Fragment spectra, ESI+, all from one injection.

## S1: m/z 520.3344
strong (>30%): 133.0864 [C6H13O3+]
medium (5-30%): 177.1126 [C8H17O4+] 252.2717 264.2697 [C18H34N+] 280.2652 [C18H34NO+] 502.5007
weak (<5%): 115.0569 122.0583 131.0715 193.0711 203.1074 221.1400 227.2822 282.2822 299.9849 453.0972 458.4245 466.6704
Identity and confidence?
The ion is C22H50NO12+. Class: Organooxygen compounds. tR 139 s.

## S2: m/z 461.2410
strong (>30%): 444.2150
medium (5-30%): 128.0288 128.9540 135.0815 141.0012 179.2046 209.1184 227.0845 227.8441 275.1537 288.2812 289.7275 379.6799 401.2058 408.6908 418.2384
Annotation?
Unassigned. tR 169 s.

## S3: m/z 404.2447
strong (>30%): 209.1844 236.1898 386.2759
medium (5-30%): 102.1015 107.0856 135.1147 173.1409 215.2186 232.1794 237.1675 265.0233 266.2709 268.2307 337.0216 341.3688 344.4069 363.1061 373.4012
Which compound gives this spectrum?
Not annotated. tR 170 s.

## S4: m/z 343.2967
strong (>30%): 282.2437 [C17H32NO2+ (C2H7NO lost)] 343.2965 [precursor]
What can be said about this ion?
The ion is C19H39N2O3+. tR 184 s.

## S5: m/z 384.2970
strong (>30%): 133.0864 [C6H13O3+] 173.1545 [C10H21O2+] 177.1126 [C8H17O4+]
medium (5-30%): 129.1280 [C8H17O+] 217.1806 283.1754 [C12H27O7+] 324.1936 367.2705 [C18H39O7+ (NH3 lost)]
weak (<5%): 117.0915 [C6H13O2+] 153.1819 176.8273 201.1492 [C11H21O3+] 308.9938 324.0983 340.0466 355.8418
Identity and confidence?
Ion C18H42NO7+, likely [M+NH4]+ of C18H38O7; structure open. Class: Organooxygen compounds. tR 214 s.
Candidates for C18H38O7 [M+NH4]+, with the chance of each: 0.43 CCCCCCOCCOCCOCCOCCOCCOCCO; 0.08 CCC(C)CCOCCOCCOCCOCCOCCOCCO; 0.49 not listed

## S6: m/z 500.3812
strong (>30%): 133.0863 [C6H13O3+] 177.1125 [C8H17O4+]
medium (5-30%): 113.1323 [C8H17+] 117.0911 [C6H13O2+] 157.1583 [C10H21O+] 201.1853 [C12H25O2+] 343.1301 483.3536 [C24H51O9+ (NH3 lost)]
weak (<5%): 92.9599 100.0059 112.8622 197.9721 227.8711 335.2758 399.4099 453.3549 490.7823
Annotation?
Ion C24H54NO9+, likely [M+NH4]+ of C24H50O9; structure open. Class: Organooxygen compounds. tR 272 s.
Candidates for C24H50O9 [M+NH4]+, with the chance of each: 0.47 CCCCCCCCOCCOCCOCCOCCOCCOCCOCCOCCO; 0.09 CCCCC(CC)COCCOCCOCCOCCOCCOCCOCCOCCO; 0.44 not listed

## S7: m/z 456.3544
strong (>30%): 133.0865 [C6H13O3+] 177.1128 [C8H17O4+]
medium (5-30%): 113.1325 [C8H17+] 117.0907 [C6H13O2+] 157.1590 [C10H21O+] 201.1858 [C12H25O2+] 327.2021 [C14H31O8+] 371.1627 439.3291 [C22H47O8+ (NH3 lost)]
weak (<5%): 122.0505 217.0015 221.1385 239.1490 [C10H23O6+] 245.2114 [C14H29O3+] 247.2437 283.1756 [C12H27O7+] 291.0482
Which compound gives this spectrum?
Ion C22H50NO8+, likely [M+NH4]+ of C22H46O8; structure open. Class: Organooxygen compounds. tR 277 s.
Candidates for C22H46O8 [M+NH4]+, with the chance of each: 0.30 CCCCCCCCOCCOCCOCCOCCOCCOCCOCCO; 0.04 CCCCC(CC)COCCOCCOCCOCCOCCOCCOCCO; 0.66 not listed

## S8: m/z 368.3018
strong (>30%): 133.0864 [C6H13O3+] 239.1497 [C10H23O6+] 309.2807 351.2751 [C18H39O6+ (NH3 lost)]
medium (5-30%): 96.1051 99.8523 113.1326 [C8H17+] 142.9388 153.9576 177.1120 [C8H17O4+] 271.2829 281.2451 323.9985 340.6519 342.8117
Which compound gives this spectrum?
The ion is C18H42NO6+. Another ion of the same compound would help confirm this. tR 288 s.

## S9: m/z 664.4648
strong (>30%): 133.0865 [C6H13O3+] 233.1909 [C16H25O+] 277.2172 [C18H29O2+]
medium (5-30%): 121.0653 [C8H9O+] 131.0705 [C6H11O3+] 147.0807 [C10H11O+] 165.0919 [C10H13O2+] 177.1130 [C8H17O4+] 191.1066 [C12H15O2+] 209.1178 [C12H17O3+] 221.1392 [C10H21O5+] 259.2054 274.8810 321.2428 [C20H33O3+]
weak (<5%): 149.0965 [C10H13O+] 167.1070 211.1325 323.9801
What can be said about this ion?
Ion C34H66NO11+, likely [M+NH4]+ of C34H62O11; structure open. Class: Benzene and substituted derivatives. tR 345 s.
Candidates for C34H62O11 [M+NH4]+, with the chance of each: 0.47 Oxtoxynol-10, CC(C)(C)CC(C)(C)c1ccc(OCCOCCOCCOCCOCCOCCOCCOCCOCCOCCO)cc1; 0.09 CCCCCCCCc1ccc(OCCOCCOCCOCCOCCOCCOCCOCCOCCOCCO)cc1; 0.03 CCCCCC(C)(C)c1ccc(OCCOCCOCCOCCOCCOCCOCCOCCOCCOCCO)cc1; 0.41 not listed

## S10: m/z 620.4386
strong (>30%): 133.0863 [C6H13O3+] 233.1906 [C16H25O+] 277.2169 [C18H29O2+]
medium (5-30%): 121.0651 [C8H9O+] 131.0707 [C6H11O3+] 147.0807 [C10H11O+] 165.0915 [C10H13O2+] 177.1126 [C8H17O4+] 191.1079 [C12H15O2+] 209.1176 [C12H17O3+] 259.2060 [C18H27O+] 321.2429 [C20H33O3+]
weak (<5%): 149.0961 [C10H13O+] 175.0968 [C8H15O4+] 221.1393 303.2327 [C20H31O2+] 491.2876 [C24H43O10+] 603.4138 [C32H59O10+ (NH3 lost)]
Which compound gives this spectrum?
Ion C32H62NO10+, likely [M+NH4]+ of C32H58O10; structure open. Class: Benzene and substituted derivatives. tR 351 s.
Candidates for C32H58O10 [M+NH4]+, with the chance of each: 0.44 Igepal CA, CC(C)(C)CC(C)(C)c1ccc(OCCOCCOCCOCCOCCOCCOCCOCCOCCO)cc1; 0.14 CCCCCCCCc1ccc(OCCOCCOCCOCCOCCOCCOCCOCCOCCO)cc1; 0.42 not listed

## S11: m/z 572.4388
strong (>30%): 133.0864 [C6H13O3+]
medium (5-30%): 117.0915 [C6H13O2+] 141.1645 [C10H21+] 177.1127 [C8H17O4+] 229.2173 [C14H29O2+]
weak (<5%): 97.1013 99.1169 102.1276 131.0701 135.0801 161.1171 185.1903 [C12H25O+] 221.1385 [C10H21O5+] 267.1382 273.2436 555.4056
Annotation?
Ion C28H62NO10+, likely [M+NH4]+ of C28H58O10; structure open. Class: Organooxygen compounds. tR 357 s.
Candidates for C28H58O10 [M+NH4]+, with the chance of each: 0.50 CCCCCCCCCCOCCOCCOCCOCCOCCOCCOCCOCCOCCO; 0.05 CC(C)CCCCCCCOCCOCCOCCOCCOCCOCCOCCOCCOCCO; 0.45 not listed

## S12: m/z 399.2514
strong (>30%): 199.0735 [C6H16O5P+] 299.1625 [C12H28O6P+]
medium (5-30%): 98.9843 [H4O4P+] 101.0963 [C6H13O+] 125.0004 [C2H6O4P+] 143.0108 [C2H8O5P+] 243.0998 [C8H20O6P+]
weak (<5%): 225.0882 338.3073
Best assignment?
Level 2: Tri(butoxyethyl)phosphate | C18H39O7P | [M+H]+ | CCCCOCCOP(=O)(OCCOCCCC)OCCOCCCC. Class: Organic phosphoric acids and derivatives. tR 361 s.

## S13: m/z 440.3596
strong (>30%): 133.0863 [C6H13O3+] 177.1126 [C8H17O4+]
medium (5-30%): 117.0914 [C6H13O2+] 141.1644 [C10H21+] 195.1232 [C8H19O5+] 229.2169 [C14H29O2+] 239.1500 [C10H23O6+] 283.1759 [C12H27O7+] 423.3323 [C22H47O7+ (NH3 lost)]
weak (<5%): 99.1170 151.0978 185.1911 [C12H25O+] 221.1402 273.2439
Which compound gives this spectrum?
Ion C22H50NO7+, likely [M+NH4]+ of C22H46O7; structure open. Class: Organooxygen compounds. tR 374 s.
Candidates for C22H46O7 [M+NH4]+, with the chance of each: 0.48 CCCCCCCCCCOCCOCCOCCOCCOCCOCCO; 0.05 CC(C)CCCCCCCOCCOCCOCCOCCOCCOCCO; 0.47 not listed

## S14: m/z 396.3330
strong (>30%): 133.0864 [C6H13O3+] 239.1497 [C10H23O6+]
medium (5-30%): 99.1172 [C7H15+] 141.1650 [C10H21+] 142.9391 151.0966 [C6H15O4+] 177.1125 [C8H17O4+] 195.1228 [C8H19O5+] 229.2179 379.3060 [C20H43O6+ (NH3 lost)]
weak (<5%): 151.8170 211.1035 358.9917
Annotation?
Ion C20H46NO6+, likely [M+NH4]+ of C20H42O6; structure open. Class: Organooxygen compounds. tR 381 s.
Candidates for C20H42O6 [M+NH4]+, with the chance of each: 0.46 2-[2-[2-[2-(2-decoxyethoxy)ethoxy]ethoxy]ethoxy]ethanol, CCCCCCCCCCOCCOCCOCCOCCOCCO; 0.05 CCCCCC(C)CCCOCCOCCOCCOCCOCCO; 0.05 CCCCCCC(C)CCOCCOCCOCCOCCOCCO; 0.04 CC(C)CCCCCCCOCCOCCOCCOCCOCCO; 0.03 CCCCCCCC(C)COCCOCCOCCOCCOCCO; 0.37 not listed

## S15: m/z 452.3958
strong (>30%): 133.0864 239.1503 [C10H23O6+] 311.2595
medium (5-30%): 104.1075 151.0970 [C6H15O4+] 177.1129 181.0273 184.0750 195.1246 435.3700 [C24H51O6+ (NH3 lost)]
weak (<5%): 97.1014 [C7H13+] 131.0397 142.9363 160.1196 292.0292 314.1615 350.9333 374.9505
Identity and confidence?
The ion is C24H54NO6+. Class: Organooxygen compounds. tR 406 s.

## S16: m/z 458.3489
strong (>30%): 121.0653 [C8H9O+] 133.0865 165.0917 [C10H13O2+] 209.1183 [C12H17O3+] 247.2064 [C17H27O+] 291.2334 315.1813 [C16H27O6+]
medium (5-30%): 147.0820 177.1124 227.1301 271.1572 378.2578 408.6808 441.3262
weak (<5%): 134.0507 206.1340 250.8975 275.2064
Annotation?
Ion C25H48NO6+, likely [M+NH4]+ of C25H44O6; structure open. Class: Benzene and substituted derivatives. tR 418 s.
Candidates for C25H44O6 [M+NH4]+, with the chance of each: 0.43 CCCCCCC(C)(C)c1ccc(OCCOCCOCCOCCOCCO)cc1; 0.11 CCCCCCCCCc1ccc(OCCOCCOCCOCCOCCO)cc1; 0.04 CCCCCC(C)(CC)c1ccc(OCCOCCOCCOCCOCCO)cc1; 0.04 CCC(C)CCC(CC)c1ccc(OCCOCCOCCOCCOCCO)cc1; 0.38 not listed

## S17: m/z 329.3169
strong (>30%): 268.2646 [C17H34NO+ (C2H7NO lost)]
medium (5-30%): 329.3188 [precursor]
What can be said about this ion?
The ion is C19H41N2O2+. tR 429 s.
Candidates for C19H40N2O2 [M+H]+, with the chance of each: 0.30 N,N-dimethyl-3-(tetradecanoylamino)propan-1-amine oxide, CCCCCCCCCCCCCC(=O)NCCC[N+](C)(C)[O-]; 0.70 not listed

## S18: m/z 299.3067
strong (>30%): 268.2645 [C17H34NO+ (CH5N lost)] 299.3068 [precursor]
medium (5-30%): 282.2802 [C18H36NO+ (NH3 lost)]
Best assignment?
Ion C18H39N2O+, likely [M+H]+ of C18H38N2O; structure open. tR 432 s.
Candidates for C18H38N2O [M+H]+, with the chance of each: 0.44 N-[3-(methylamino)propyl]tetradecanamide, CCCCCCCCCCCCCC(=O)NCCCNC; 0.56 not listed

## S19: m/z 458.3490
strong (>30%): 121.0652 [C8H9O+] 133.0865 165.0917 [C10H13O2+] 209.1192 247.2069 [C17H27O+] 291.2335 315.1815 [C16H27O6+]
medium (5-30%): 142.9962 147.0813 [C10H11O+] 177.1134 227.1300 271.1566 283.8165 323.9787 393.8108 420.9597 440.2833 441.3232 [C25H45O6+ (NH3 lost)]
Which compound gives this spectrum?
Ion C25H48NO6+, likely [M+NH4]+ of C25H44O6; structure open. Class: Benzene and substituted derivatives. tR 449 s.
Candidates for C25H44O6 [M+NH4]+, with the chance of each: 0.43 CCCCCCC(C)(C)c1ccc(OCCOCCOCCOCCOCCO)cc1; 0.11 CCCCCCCCCc1ccc(OCCOCCOCCOCCOCCO)cc1; 0.04 CCCCCC(C)(CC)c1ccc(OCCOCCOCCOCCOCCO)cc1; 0.04 CCC(C)CCC(CC)c1ccc(OCCOCCOCCOCCOCCO)cc1; 0.38 not listed

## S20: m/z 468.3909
strong (>30%): 133.0864
medium (5-30%): 97.1012 [C7H13+] 177.1129 195.1234 [C8H19O5+] 257.2493 [C16H33O2+] 283.1760 [C12H27O7+] 451.3629 [C24H51O7+ (NH3 lost)]
weak (<5%): 99.1172 [C7H15+] 111.1168 [C8H15+] 113.1327 [C8H17+] 117.0913 169.1951 239.1490 [C10H23O6+] 301.2744 407.3375
Identity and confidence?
Ion C24H54NO7+, likely [M+NH4]+ of C24H50O7; structure open. Class: Organooxygen compounds. tR 452 s.
Candidates for C24H50O7 [M+NH4]+, with the chance of each: 0.55 Hexaethylene glycol monododecyl ether, CCCCCCCCCCCCOCCOCCOCCOCCOCCOCCO; 0.45 not listed

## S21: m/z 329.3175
strong (>30%): 268.2645 [C17H34NO+ (C2H7NO lost)]
medium (5-30%): 329.3219
Best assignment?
The ion is C19H41N2O2+. tR 458 s.
Candidates for C19H40N2O2 [M+H]+, with the chance of each: 0.28 N,N-dimethyl-3-(tetradecanoylamino)propan-1-amine oxide, CCCCCCCCCCCCCC(=O)NCCC[N+](C)(C)[O-]; 0.72 not listed

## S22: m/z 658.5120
strong (>30%): 133.0863 [C6H13O3+] 177.1125 [C8H17O4+]
medium (5-30%): 97.1014 [C7H13+] 113.1331 [C8H17+] 117.0911 [C6H13O2+] 131.0711 [C6H11O3+] 183.2121 [C13H27+] 271.2642 [C17H35O2+]
weak (<5%): 99.1171 254.0461 378.3475 446.2597 [C18H40NO11+] 460.2182 464.7964 540.1792 607.6400 625.1366 638.2175
Which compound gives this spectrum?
Ion C33H72NO11+, likely [M+NH4]+ of C33H68O11; structure open. Class: Organooxygen compounds. tR 470 s.
Candidates for C33H68O11 [M+NH4]+, with the chance of each: 0.24 CC(C)CCCCCCCCCCOCCOCCOCCOCCOCCOCCOCCOCCOCCOCCO; 0.20 C13-Alcohol-10-ethoxylate, CCCCCCCCCCCCCOCCOCCOCCOCCOCCOCCOCCOCCOCCOCCO; 0.56 not listed

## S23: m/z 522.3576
strong (>30%): 104.1073 [C5H14NO+] 184.0740 [C5H15NO4P+]
medium (5-30%): 504.3465 [C26H51NO6P+ (H2O lost)] 522.3572 [precursor]
weak (<5%): 258.1110 339.2903
What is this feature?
Level 3: LPC 18:1 | C26H52NO7P | [M+H]+. tR 476 s.

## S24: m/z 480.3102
strong (>30%): 104.1073 [C5H14NO+] 339.2905 [C21H39O3+]
medium (5-30%): 181.0267 [C5H10O5P+] 184.0741 [C5H15NO4P+] 240.1005 [C8H19NO5P+] 308.2958 [C20H38NO+]
weak (<5%): 125.0002 [C2H6O4P+] 155.0108 [C3H8O5P+] 216.0641 265.2539
What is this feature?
The ion is C23H47NO7P+. Class: Glycerophospholipids. tR 491 s.

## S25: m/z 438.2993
strong (>30%): 266.2851 [C18H36N+] 284.2957 [C18H38NO+]
medium (5-30%): 364.2622 [C18H39NO4P+ (C3H6O2 lost)] 420.2886 [C21H43NO5P+ (H2O lost)] 438.2993 [precursor]
weak (<5%): 155.0110 [C3H8O5P+]
Annotation?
Lipid LPE O-16:1 (C21H44NO6P, [M+H]+), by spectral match. Class: ether lysophosphatidylethanolamine. tR 515 s.

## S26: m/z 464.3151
strong (>30%): 292.3011 [C20H38N+] 310.3117 [C20H40NO+] 464.3134 [precursor]
medium (5-30%): 390.2785 [C20H41NO4P+ (C3H6O2 lost)] 446.3040 [C23H45NO5P+ (H2O lost)]
weak (<5%): 155.0112 [C3H8O5P+]
Which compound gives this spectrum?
Lipid LPE O-18:2 (C23H46NO6P, [M+H]+); chains and positions are not fixed. tR 523 s.

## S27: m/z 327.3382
strong (>30%): 296.2961 [C19H38NO+ (CH5N lost)] 327.3385 [precursor]
medium (5-30%): 310.3115 [C20H40NO+ (NH3 lost)]
weak (<5%): 98.9845 174.9934
Best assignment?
Ion C20H43N2O+, likely [M+H]+ of C20H42N2O; structure open. tR 541 s.
Candidates for C20H42N2O [M+H]+, with the chance of each: 0.29 N-[3-(methylamino)propyl]hexadecanamide, CCCCCCCCCCCCCCCC(=O)NCCCNC; 0.71 not listed

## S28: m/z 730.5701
strong (>30%): 133.0864 [C6H13O3+] 177.1129 [C8H17O4+]
medium (5-30%): 97.1016 [C7H13+] 117.0913 [C6H13O2+] 221.1396 [C10H21O5+] 299.2968
weak (<5%): 111.1171 [C8H15+] 131.0710 [C6H11O3+] 151.9612 163.8848 172.1239 180.0882 211.2439 221.1218 255.2703 285.2501 377.4492 471.1968
What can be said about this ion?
Ion C37H80NO12+, likely [M+NH4]+ of C37H76O12; structure open. Class: Organooxygen compounds. tR 551 s.
Candidates for C37H76O12 [M+NH4]+, with the chance of each: 0.51 CCCCCCCCCCCCCCCOCCOCCOCCOCCOCCOCCOCCOCCOCCOCCOCCO; 0.49 not listed

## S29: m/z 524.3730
strong (>30%): 104.1072 [C5H14NO+] 184.0738 [C5H15NO4P+] 524.3724 [precursor]
medium (5-30%): 506.3616 [C26H53NO6P+ (H2O lost)]
weak (<5%): 258.1106 341.3053
What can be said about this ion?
lysophosphatidylcholine; LPC 18:0; C26H54NO7P; [M+H]+. tR 563 s.

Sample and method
Organism: Homo sapiens
Acquired on: LTQ Orbitrap Velos
Sample metadata: strain: HEK293T; time: 48 h; material: cells
Title: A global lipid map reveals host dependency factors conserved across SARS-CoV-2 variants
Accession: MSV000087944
